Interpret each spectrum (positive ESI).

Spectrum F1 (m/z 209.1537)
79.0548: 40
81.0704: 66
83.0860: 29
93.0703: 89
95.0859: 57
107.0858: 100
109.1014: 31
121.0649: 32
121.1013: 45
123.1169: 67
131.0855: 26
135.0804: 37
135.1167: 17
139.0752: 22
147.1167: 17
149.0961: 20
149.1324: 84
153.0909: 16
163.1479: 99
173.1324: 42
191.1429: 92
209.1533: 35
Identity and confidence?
Fragment formulas: 191.1429 C13H19O+, 163.1479 C12H19+, 107.0858 C8H11+, 93.0703 C7H9+. The ion is C13H21O2+. tR 367 s.

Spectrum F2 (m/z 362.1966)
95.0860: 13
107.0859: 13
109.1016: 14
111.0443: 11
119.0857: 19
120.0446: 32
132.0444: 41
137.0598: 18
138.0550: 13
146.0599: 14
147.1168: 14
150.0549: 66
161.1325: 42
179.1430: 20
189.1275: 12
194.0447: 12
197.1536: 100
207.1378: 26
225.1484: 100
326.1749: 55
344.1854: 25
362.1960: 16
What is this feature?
Main product ions: 225.1484 C13H21O3+, 197.1536 C12H21O2+. Ion C20H28NO5+, likely [M+H]+ of C20H27NO5; structure open. tR 369 s.

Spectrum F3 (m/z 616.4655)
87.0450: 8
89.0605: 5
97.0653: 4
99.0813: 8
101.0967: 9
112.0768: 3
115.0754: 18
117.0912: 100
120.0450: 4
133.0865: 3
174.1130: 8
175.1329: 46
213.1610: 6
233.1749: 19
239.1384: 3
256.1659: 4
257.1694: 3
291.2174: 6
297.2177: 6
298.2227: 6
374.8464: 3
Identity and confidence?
Assigned ions: 233.1749 C12H25O4+, 175.1329 C9H19O3+, 117.0912 C6H13O2+, 115.0754 C6H11O2+, 101.0967 C6H13O+, 99.0813 C6H11O+. PPG (10), CC(O)COC(C)COC(C)COC(C)COC(C)COC(C)COC(C)COC(C)COC(C)COC(C)CO or a close isomer (C30H62O11, [M+NH4]+). tR 370 s.
Candidates for C30H62O11 [M+NH4]+, with the chance of each: PPG (10), CC(O)COC(C)COC(C)COC(C)COC(C)COC(C)COC(C)COC(C)COC(C)COC(C)CO, p=0.47; CC(O)COC(C)COC(C)COC(C)COC(C)COCC(C)OCC(C)OCC(C)OCC(C)OCC(C)O, p=0.10; not listed, p=0.43

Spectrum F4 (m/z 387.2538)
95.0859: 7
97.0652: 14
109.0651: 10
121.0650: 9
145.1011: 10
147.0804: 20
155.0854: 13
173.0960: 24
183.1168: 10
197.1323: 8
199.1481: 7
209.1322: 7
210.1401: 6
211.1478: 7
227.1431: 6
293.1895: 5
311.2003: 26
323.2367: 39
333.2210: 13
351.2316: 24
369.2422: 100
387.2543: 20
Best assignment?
Assigned ions: 369.2422 C24H33O3+, 351.2316 C24H31O2+, 323.2367 C23H31O+, 311.2003 C21H27O2+, 173.0960 C12H13O+, 147.0804 C10H11O+. The ion is C24H35O4+. tR 370 s.
Candidates, with the chance of each: 12alpha-hydroxy-3-oxochola-4,6-dien-24-oate, CC(CCC(=O)O)C1CCC2C3C=CC4=CC(=O)CCC4(C)C3CC(O)C12C as [M+H]+, p=0.30; 7alpha,12alpha-dihydroxy-3-oxochol-4-en-24-oate, CC(CCC(=O)O)C1CCC2C3C(O)CC4=CC(=O)CCC4(C)C3CC(O)C12C as [M+H-H2O]+, p=0.05; not listed, p=0.65

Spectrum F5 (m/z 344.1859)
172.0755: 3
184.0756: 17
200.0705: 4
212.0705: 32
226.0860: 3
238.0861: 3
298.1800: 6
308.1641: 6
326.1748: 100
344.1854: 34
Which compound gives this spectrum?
The ion is C20H26NO4+. tR 372 s.

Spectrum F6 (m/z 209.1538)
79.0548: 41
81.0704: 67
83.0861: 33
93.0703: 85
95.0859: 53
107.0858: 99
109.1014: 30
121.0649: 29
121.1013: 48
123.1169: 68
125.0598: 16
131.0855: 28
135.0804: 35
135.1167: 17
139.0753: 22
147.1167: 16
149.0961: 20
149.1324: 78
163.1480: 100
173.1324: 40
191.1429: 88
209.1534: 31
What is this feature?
Assigned ions: 163.1480 C12H19+, 107.0858 C8H11+. The ion is C13H21O2+. tR 373 s.

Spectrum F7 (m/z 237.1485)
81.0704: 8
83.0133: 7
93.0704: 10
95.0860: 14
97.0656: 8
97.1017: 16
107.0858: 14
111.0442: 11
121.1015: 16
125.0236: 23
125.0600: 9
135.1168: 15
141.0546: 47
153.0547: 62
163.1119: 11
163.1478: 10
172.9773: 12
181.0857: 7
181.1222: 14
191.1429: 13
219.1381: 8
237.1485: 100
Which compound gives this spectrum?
The ion is C14H21O3+. tR 376 s.

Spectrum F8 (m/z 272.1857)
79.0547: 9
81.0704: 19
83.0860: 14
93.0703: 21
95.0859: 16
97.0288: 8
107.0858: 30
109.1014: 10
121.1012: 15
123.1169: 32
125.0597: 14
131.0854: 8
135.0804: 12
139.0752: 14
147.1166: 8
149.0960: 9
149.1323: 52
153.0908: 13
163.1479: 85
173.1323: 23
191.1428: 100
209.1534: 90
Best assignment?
Assigned ions: 209.1534 C13H21O2+, 191.1428 C13H19O+, 163.1479 C12H19+. The ion is C14H26NO4+. tR 378 s.

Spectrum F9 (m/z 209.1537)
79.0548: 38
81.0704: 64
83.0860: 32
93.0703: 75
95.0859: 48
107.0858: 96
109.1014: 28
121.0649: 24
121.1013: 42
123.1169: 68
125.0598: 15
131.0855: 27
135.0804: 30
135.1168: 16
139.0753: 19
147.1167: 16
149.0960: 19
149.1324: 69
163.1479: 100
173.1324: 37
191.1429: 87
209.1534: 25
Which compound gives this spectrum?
Fragments: 191.1429 C13H19O+, 163.1479 C12H19+, 107.0858 C8H11+, 93.0703 C7H9+. The ion is C13H21O2+. tR 379 s.

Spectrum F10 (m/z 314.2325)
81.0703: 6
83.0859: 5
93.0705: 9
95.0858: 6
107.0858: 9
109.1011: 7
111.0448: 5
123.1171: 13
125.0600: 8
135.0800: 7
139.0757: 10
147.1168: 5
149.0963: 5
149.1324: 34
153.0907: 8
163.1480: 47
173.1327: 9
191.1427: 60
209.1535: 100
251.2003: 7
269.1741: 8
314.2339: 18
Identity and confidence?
Fragments: 209.1535 C13H21O2+, 163.1480 C12H19+, 149.1324 C11H17+, 123.1171 C9H15+. Ion C17H32NO4+, likely [M+NH4]+ of C17H28O4; structure open. tR 383 s.

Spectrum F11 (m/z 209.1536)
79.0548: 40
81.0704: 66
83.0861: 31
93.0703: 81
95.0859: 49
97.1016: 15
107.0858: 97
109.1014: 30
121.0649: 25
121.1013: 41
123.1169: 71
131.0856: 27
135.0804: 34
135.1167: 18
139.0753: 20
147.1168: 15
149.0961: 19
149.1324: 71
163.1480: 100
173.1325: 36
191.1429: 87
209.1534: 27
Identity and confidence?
Fragment formulas: 163.1480 C12H19+, 107.0858 C8H11+. The ion is C13H21O2+. tR 384 s.

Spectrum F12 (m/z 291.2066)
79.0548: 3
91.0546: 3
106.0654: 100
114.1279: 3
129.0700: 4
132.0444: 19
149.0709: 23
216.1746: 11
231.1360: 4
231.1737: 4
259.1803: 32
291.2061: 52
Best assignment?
Peaks explained: 259.1803 C16H23N2O+, 231.1737 C16H23O+, 216.1746 C15H22N+, 149.0709 C8H9N2O+, 132.0444 C8H6NO+, 106.0654 C7H8N+. The ion is best explained as C17H27N2O2+. tR 385 s.

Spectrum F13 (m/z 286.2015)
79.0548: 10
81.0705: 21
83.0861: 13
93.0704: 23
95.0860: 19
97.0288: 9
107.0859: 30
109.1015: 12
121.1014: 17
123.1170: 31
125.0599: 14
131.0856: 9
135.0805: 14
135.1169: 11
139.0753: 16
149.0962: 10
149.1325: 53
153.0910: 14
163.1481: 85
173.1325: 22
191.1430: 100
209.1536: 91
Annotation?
Fragment formulas: 209.1536 C13H21O2+, 191.1430 C13H19O+, 163.1481 C12H19+, 149.1325 C11H17+, 123.1170 C9H15+, 107.0859 C8H11+. The ion is C15H28NO4+. tR 387 s.

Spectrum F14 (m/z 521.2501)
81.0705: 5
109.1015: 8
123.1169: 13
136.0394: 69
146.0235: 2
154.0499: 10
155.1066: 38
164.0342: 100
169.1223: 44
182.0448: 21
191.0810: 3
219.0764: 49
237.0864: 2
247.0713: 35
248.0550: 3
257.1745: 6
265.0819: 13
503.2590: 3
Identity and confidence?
Fragments: 219.0764 C11H11N2O3+, 164.0342 C8H6NO3+, 136.0394 C7H6NO2+. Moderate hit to Antimycin A3, CCCCC1C(=O)OC(C)C(NC(=O)c2cccc(NC=O)c2O)C(=O)OC(C)C1OC(=O)CC(C)C; C26H36N2O9 as [M+H]+. The formula is firmer than the structure. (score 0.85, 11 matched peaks). tR 388 s.

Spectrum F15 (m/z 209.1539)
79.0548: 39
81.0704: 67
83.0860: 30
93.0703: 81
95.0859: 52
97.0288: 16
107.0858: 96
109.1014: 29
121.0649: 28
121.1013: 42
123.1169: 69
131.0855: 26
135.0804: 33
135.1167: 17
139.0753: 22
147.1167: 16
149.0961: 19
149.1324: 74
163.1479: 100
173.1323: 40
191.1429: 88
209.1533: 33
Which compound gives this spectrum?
Fragment formulas: 163.1479 C12H19+, 107.0858 C8H11+. The ion is C13H21O2+. tR 390 s.

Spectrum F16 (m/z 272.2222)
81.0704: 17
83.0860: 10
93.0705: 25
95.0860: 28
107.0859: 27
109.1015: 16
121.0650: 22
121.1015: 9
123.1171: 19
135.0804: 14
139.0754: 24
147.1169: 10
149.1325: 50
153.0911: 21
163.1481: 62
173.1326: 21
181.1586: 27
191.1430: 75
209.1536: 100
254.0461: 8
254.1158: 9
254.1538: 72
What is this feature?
Assigned ions: 209.1536 C13H21O2+, 191.1430 C13H19O+. Ion C15H30NO3+, likely [M+NH4]+ of C15H26O3; structure open. tR 392 s.

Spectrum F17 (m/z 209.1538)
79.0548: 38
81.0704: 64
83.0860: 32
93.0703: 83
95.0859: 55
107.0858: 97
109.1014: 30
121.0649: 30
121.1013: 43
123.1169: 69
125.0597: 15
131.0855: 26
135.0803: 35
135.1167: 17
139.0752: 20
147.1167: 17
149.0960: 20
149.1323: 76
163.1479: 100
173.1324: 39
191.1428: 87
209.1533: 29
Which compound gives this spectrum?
Fragment formulas: 191.1428 C13H19O+, 163.1479 C12H19+, 149.1323 C11H17+, 123.1169 C9H15+, 107.0858 C8H11+, 93.0703 C7H9+. The ion is C13H21O2+. May be an in-source fragment. tR 396 s.

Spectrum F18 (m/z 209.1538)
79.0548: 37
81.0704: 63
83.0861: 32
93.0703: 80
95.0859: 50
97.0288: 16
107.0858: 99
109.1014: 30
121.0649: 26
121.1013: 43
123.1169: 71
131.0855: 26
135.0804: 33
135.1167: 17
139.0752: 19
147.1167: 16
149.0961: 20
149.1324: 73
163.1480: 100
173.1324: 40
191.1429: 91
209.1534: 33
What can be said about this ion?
Fragments: 191.1429 C13H19O+, 163.1480 C12H19+, 107.0858 C8H11+. The ion is C13H21O2+. tR 402 s.

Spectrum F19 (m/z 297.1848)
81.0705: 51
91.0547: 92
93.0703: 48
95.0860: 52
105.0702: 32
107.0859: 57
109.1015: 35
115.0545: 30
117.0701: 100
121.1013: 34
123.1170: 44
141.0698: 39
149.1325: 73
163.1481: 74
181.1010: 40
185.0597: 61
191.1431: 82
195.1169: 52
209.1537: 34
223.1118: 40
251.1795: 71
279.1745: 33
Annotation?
Peaks explained: 251.1795 C19H23+, 191.1431 C13H19O+, 163.1481 C12H19+, 149.1325 C11H17+, 117.0701 C9H9+, 91.0547 C7H7+. The ion is C20H25O2+. tR 404 s.

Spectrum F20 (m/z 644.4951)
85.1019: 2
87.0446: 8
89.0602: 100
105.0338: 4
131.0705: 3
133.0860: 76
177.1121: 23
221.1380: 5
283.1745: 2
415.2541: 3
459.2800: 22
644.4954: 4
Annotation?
Main product ions: 459.2800 C20H43O11+, 177.1121 C8H17O4+, 133.0860 C6H13O3+, 89.0602 C4H9O2+. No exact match. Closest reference: Polidocanol, CCCCCCCCCCCCOCCOCCOCCOCCOCCOCCOCCOCCOCCO ([M+NH4]+ 600.4681), shifted by +44.0262 (+C2H4O). Formula C32H66O11, [M+NH4]+. Treat the relationship as a lead only. tR 406 s.

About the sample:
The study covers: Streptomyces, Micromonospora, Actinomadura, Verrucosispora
Mass spectrometer: Q Exactive
This injection: material: bacterial culture crude extract; strain: PTE-036; medium: medium A1; extract: ethyl acetate; method: Q Exactive, C18, positive mode; time: 7 days
Study: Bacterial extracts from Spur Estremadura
